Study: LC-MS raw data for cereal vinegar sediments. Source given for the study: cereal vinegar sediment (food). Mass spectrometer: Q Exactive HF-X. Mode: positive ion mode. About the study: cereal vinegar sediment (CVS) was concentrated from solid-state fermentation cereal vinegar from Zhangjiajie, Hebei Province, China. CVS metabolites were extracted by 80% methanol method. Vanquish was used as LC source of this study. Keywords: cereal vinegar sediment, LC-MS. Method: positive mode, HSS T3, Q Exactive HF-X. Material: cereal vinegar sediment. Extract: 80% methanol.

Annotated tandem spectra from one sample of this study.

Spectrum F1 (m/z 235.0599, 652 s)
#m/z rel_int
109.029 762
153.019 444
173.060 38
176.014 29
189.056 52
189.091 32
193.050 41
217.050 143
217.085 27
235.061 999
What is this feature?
C12H11O5+; most likely C12H10O5 as [M+H]+. No structure assigned.
Fragment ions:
  m/z 109.029 C6H5O2+
  m/z 153.019 C7H5O4+
  m/z 173.060 C11H9O2+
  m/z 189.056 C11H9O3+
  m/z 193.050 C10H9O4+
  m/z 217.050 C12H9O4+
  m/z 235.061 C12H11O5+ precursor

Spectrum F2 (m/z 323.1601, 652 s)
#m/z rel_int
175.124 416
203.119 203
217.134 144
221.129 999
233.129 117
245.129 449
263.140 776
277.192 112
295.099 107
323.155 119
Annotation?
Ion formula C16H23N2O5+; adduct and structure open.
Fragment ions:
  m/z 175.124 C11H15N2+
  m/z 203.119 C12H15N2O+
  m/z 217.134 C13H17N2O+
  m/z 221.129 C12H17N2O2+
  m/z 233.129 C13H17N2O2+
  m/z 245.129 C14H17N2O2+
  m/z 263.140 C14H19N2O3+

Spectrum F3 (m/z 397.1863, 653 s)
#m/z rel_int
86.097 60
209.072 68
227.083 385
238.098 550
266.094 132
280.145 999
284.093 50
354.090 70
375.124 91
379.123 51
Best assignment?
Unknown.

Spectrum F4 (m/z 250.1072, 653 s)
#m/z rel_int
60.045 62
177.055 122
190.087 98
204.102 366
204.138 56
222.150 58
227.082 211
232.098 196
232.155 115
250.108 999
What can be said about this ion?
Ion formula C13H16NO4+; adduct and structure open.
Fragment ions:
  m/z 60.045 C2H6NO+
  m/z 177.055 C10H9O3+
  m/z 190.087 C11H12NO2+
  m/z 204.102 C12H14NO2+
  m/z 232.098 C13H14NO3+
  m/z 250.108 C13H16NO4+ precursor

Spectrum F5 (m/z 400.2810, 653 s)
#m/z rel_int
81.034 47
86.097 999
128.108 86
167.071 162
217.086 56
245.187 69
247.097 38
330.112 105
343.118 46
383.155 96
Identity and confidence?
C20H38N3O5+; most likely C20H37N3O5 as [M+H]+. No structure assigned. Another ion of the same compound would help confirm this.
Fragment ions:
  m/z 81.034 C5H5O+
  m/z 86.097 C5H12N+
  m/z 128.108 C7H14NO+
  m/z 167.071 C9H11O3+
  m/z 217.086 C13H13O3+
  m/z 245.187 C12H25N2O3+

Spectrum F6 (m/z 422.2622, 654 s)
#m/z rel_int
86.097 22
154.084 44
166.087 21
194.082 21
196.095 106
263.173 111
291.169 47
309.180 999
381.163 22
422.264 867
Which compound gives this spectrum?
C20H37N3NaO5+; most likely C20H37N3O5 as [M+Na]+. No structure assigned.
Fragment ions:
  m/z 154.084 C6H13NNaO2+
  m/z 196.095 C8H15NNaO3+
  m/z 263.173 C13H24N2NaO2+
  m/z 291.169 C14H24N2NaO3+
  m/z 309.180 C14H26N2NaO4+
  m/z 422.264 C20H37N3NaO5+ precursor

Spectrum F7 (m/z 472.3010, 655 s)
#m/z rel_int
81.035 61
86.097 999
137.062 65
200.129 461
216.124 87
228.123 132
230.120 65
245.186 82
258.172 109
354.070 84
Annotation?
C23H42N3O7+; most likely C23H41N3O7 as [M+H]+. No structure assigned.
Fragment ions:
  m/z 81.035 C5H5O+
  m/z 86.097 C5H12N+
  m/z 200.129 C10H18NO3+
  m/z 216.124 C10H18NO4+
  m/z 228.123 C11H18NO4+
  m/z 245.186 C12H25N2O3+

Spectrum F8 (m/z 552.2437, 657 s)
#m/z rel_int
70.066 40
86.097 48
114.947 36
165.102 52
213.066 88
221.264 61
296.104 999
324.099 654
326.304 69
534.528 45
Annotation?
No confident match or formula.

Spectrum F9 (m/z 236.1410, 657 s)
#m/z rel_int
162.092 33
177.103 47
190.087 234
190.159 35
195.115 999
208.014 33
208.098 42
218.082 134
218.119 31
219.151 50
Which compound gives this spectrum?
Unknown.

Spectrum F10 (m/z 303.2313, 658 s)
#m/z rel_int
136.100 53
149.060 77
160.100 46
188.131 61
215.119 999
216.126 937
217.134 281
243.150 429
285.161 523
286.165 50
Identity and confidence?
Not annotated.

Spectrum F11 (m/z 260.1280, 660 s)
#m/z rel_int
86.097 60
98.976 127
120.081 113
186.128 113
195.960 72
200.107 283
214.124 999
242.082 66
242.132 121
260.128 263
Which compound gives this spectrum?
Ion formula C15H18NO3+; adduct and structure open.
Fragment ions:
  m/z 86.097 C5H12N+
  m/z 120.081 C8H10N+
  m/z 186.128 C13H16N+
  m/z 200.107 C13H14NO+
  m/z 214.124 C14H16NO+
  m/z 260.128 C15H18NO3+ precursor
Candidates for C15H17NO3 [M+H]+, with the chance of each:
  2-(hex-5-ynoylamino)-3-phenylpropanoic acid, C#CCCCC(=O)NC(Cc1ccccc1)C(=O)O, p=0.13
  something else, p=0.87

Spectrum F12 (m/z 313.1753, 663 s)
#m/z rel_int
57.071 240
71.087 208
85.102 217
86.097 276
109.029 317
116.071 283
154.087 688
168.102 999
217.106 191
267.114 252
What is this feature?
Ion C15H25N2O5+; neutral C15H24N2O5, RDBE 5; structure open.
Fragment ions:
  m/z 57.071 C4H9+
  m/z 71.087 C5H11+
  m/z 85.102 C6H13+
  m/z 86.097 C5H12N+
  m/z 109.029 C6H5O2+
  m/z 116.071 C5H10NO2+
  m/z 154.087 C8H12NO2+
  m/z 168.102 C9H14NO2+

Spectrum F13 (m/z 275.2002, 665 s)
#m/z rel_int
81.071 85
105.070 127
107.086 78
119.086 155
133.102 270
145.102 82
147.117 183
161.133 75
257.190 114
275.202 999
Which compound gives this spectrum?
Ion formula C18H27O2+; adduct and structure open. Class: Fatty Acyls.
Fragment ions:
  m/z 81.071 C6H9+
  m/z 105.070 C8H9+
  m/z 107.086 C8H11+
  m/z 119.086 C9H11+
  m/z 133.102 C10H13+
  m/z 145.102 C11H13+
  m/z 147.117 C11H15+
  m/z 161.133 C12H17+
  m/z 275.202 C18H27O2+ precursor

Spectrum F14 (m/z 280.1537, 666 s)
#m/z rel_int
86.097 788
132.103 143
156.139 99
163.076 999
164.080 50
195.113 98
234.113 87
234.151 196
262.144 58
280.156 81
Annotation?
Ion formula C15H22NO4+; adduct and structure open. Class: Carboxylic acids and derivatives.
Fragment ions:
  m/z 86.097 C5H12N+
  m/z 132.103 C6H14NO2+
  m/z 156.139 C9H18NO+
  m/z 163.076 C10H11O2+
  m/z 234.113 C13H16NO3+
  m/z 262.144 C15H20NO3+
  m/z 280.156 C15H22NO4+ precursor

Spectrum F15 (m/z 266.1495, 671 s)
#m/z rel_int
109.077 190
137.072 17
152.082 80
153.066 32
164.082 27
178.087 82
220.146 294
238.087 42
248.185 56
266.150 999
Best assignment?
Tentative composition C13H20N3O3+. Class: Carboxylic acids and derivatives.
Fragment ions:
  m/z 109.077 C6H9N2+
  m/z 137.072 C7H9N2O+
  m/z 152.082 C7H10N3O+
  m/z 153.066 C7H9N2O2+
  m/z 164.082 C8H10N3O+
  m/z 178.087 C10H12NO2+
  m/z 220.146 C12H18N3O+
  m/z 266.150 C13H20N3O3+ precursor

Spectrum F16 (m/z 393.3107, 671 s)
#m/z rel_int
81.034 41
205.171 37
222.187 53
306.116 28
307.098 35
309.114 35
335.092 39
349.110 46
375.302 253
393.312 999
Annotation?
Ion formula C23H41N2O3+; adduct and structure open.
Fragment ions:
  m/z 81.034 C5H5O+
  m/z 205.171 C13H21N2+
  m/z 222.187 C14H24NO+
  m/z 375.302 C23H39N2O2+
  m/z 393.312 C23H41N2O3+ precursor

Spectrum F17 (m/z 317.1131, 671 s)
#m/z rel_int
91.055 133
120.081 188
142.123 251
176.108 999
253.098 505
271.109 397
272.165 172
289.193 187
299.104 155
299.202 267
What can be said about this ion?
C16H17N2O5+; most likely C16H16N2O5 as [M+H]+. No structure assigned.
Fragment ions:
  m/z 91.055 C7H7+
  m/z 120.081 C8H10N+
  m/z 176.108 C11H14NO+
  m/z 253.098 C15H13N2O2+
  m/z 271.109 C15H15N2O3+
  m/z 299.104 C16H15N2O4+

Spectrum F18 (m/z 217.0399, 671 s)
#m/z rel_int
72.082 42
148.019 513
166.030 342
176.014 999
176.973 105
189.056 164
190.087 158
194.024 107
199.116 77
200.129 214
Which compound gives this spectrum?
Unknown.

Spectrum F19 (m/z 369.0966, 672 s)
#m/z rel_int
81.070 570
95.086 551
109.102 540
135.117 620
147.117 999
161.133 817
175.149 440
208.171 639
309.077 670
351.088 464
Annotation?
Formula only (level 4): ion C20H17O7+; adduct uncertain.
Fragment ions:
  m/z 81.070 C6H9+
  m/z 309.077 C18H13O5+
  m/z 351.088 C20H15O6+

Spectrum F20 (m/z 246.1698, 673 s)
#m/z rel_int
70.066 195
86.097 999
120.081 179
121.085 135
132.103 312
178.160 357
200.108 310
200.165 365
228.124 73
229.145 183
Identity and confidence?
Ion formula C12H24NO4+; adduct and structure open. Class: Carboxylic acids and derivatives.
Fragment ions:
  m/z 70.066 C4H8N+
  m/z 86.097 C5H12N+
  m/z 120.081 C8H10N+
  m/z 132.103 C6H14NO2+
  m/z 200.165 C11H22NO2+
  m/z 229.145 C12H21O4+

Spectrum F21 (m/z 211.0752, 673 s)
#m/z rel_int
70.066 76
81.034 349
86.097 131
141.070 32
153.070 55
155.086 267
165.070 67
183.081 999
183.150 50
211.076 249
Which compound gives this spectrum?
Level 4: C14H11O2+.
Fragment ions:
  m/z 81.034 C5H5O+
  m/z 153.070 C12H9+
  m/z 155.086 C12H11+
  m/z 165.070 C13H9+
  m/z 183.081 C13H11O+
  m/z 211.076 C14H11O2+ precursor

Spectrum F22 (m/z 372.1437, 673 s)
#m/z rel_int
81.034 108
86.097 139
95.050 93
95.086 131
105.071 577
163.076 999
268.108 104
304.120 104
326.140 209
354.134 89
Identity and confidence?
C20H22NO6+; most likely C20H21NO6 as [M+H]+. No structure assigned.
Fragment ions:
  m/z 81.034 C5H5O+
  m/z 86.097 C5H12N+
  m/z 95.050 C6H7O+
  m/z 95.086 C7H11+
  m/z 105.071 C8H9+
  m/z 163.076 C10H11O2+
  m/z 304.120 C16H18NO5+
  m/z 326.140 C19H20NO4+
  m/z 354.134 C20H20NO5+
Candidates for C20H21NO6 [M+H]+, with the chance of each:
  CC1C(=O)C(C)C2N(C(=O)C3(C)C(C(=O)O)C4C=CC23O4)C1c1ccco1, p=0.32
  CC1C(=O)C(C)C2N(C(=O)C3C24C=CC(O4)C3(C)C(=O)O)C1c1ccco1, p=0.03
  something else, p=0.65

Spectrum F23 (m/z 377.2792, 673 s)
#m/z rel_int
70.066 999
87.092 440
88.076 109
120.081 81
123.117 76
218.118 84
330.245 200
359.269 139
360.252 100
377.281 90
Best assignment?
Ion formula C22H37N2O3+; adduct and structure open.
Fragment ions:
  m/z 70.066 C4H8N+
  m/z 87.092 C4H11N2+
  m/z 88.076 C4H10NO+
  m/z 120.081 C8H10N+
  m/z 123.117 C9H15+
  m/z 218.118 C13H16NO2+
  m/z 330.245 C21H32NO2+
  m/z 377.281 C22H37N2O3+ precursor

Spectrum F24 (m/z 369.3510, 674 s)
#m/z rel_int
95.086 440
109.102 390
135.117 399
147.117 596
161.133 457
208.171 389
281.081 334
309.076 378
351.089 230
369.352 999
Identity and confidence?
The ion is best explained as C27H45+.
Fragment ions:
  m/z 95.086 C7H11+
  m/z 109.102 C8H13+
  m/z 135.117 C10H15+
  m/z 147.117 C11H15+
  m/z 161.133 C12H17+
  m/z 369.352 C27H45+ precursor

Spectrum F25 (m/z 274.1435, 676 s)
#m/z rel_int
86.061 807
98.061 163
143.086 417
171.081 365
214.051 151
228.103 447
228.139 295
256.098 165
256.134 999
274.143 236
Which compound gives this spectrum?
C16H20NO3+; most likely C16H19NO3 as [M+H]+. No structure assigned.
Fragment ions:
  m/z 86.061 C4H8NO+
  m/z 98.061 C5H8NO+
  m/z 143.086 C11H11+
  m/z 171.081 C12H11O+
  m/z 228.103 C14H14NO2+
  m/z 228.139 C15H18NO+
  m/z 256.134 C16H18NO2+
  m/z 274.143 C16H20NO3+ precursor

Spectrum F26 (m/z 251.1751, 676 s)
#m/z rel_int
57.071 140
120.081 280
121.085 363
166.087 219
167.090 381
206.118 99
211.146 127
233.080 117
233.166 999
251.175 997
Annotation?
Ion formula C14H23N2O2+; adduct and structure open.
Fragment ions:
  m/z 57.071 C4H9+
  m/z 120.081 C8H10N+
  m/z 166.087 C9H12NO2+
  m/z 206.118 C12H16NO2+
  m/z 211.146 C11H19N2O2+
  m/z 233.166 C14H21N2O+
  m/z 251.175 C14H23N2O2+ precursor

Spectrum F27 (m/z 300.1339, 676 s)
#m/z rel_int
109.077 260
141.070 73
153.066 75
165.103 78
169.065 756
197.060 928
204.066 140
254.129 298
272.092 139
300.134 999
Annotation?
C16H18N3O3+ fits the precursor and fragments; [M+H]+ of C16H17N3O3. Structure not assigned.
Fragment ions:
  m/z 109.077 C6H9N2+
  m/z 141.070 C11H9+
  m/z 153.066 C7H9N2O2+
  m/z 165.103 C9H13N2O+
  m/z 169.065 C12H9O+
  m/z 197.060 C13H9O2+
  m/z 204.066 C11H10NO3+
  m/z 254.129 C15H16N3O+
  m/z 300.134 C16H18N3O3+ precursor

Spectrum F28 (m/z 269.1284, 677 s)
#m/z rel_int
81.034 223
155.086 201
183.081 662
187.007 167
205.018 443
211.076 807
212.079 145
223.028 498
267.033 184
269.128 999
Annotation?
Ion formula C16H17N2O2+; adduct and structure open. Another ion of the same compound would help confirm this.
Fragment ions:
  m/z 81.034 C5H5O+
  m/z 155.086 C12H11+
  m/z 183.081 C13H11O+
  m/z 211.076 C14H11O2+
  m/z 269.128 C16H17N2O2+ precursor

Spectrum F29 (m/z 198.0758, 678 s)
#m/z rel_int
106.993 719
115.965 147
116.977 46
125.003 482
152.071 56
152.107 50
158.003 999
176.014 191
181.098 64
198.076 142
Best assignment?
Unassigned.

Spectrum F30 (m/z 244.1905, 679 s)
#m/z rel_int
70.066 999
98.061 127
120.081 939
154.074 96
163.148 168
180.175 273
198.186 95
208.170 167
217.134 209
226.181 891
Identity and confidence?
C13H26NO3+; most likely C13H25NO3 as [M+H]+. No structure assigned.
Fragment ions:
  m/z 70.066 C4H8N+
  m/z 98.061 C5H8NO+
  m/z 120.081 C8H10N+
  m/z 163.148 C12H19+
  m/z 180.175 C12H22N+
  m/z 198.186 C12H24NO+
  m/z 208.170 C13H22NO+
  m/z 226.181 C13H24NO2+
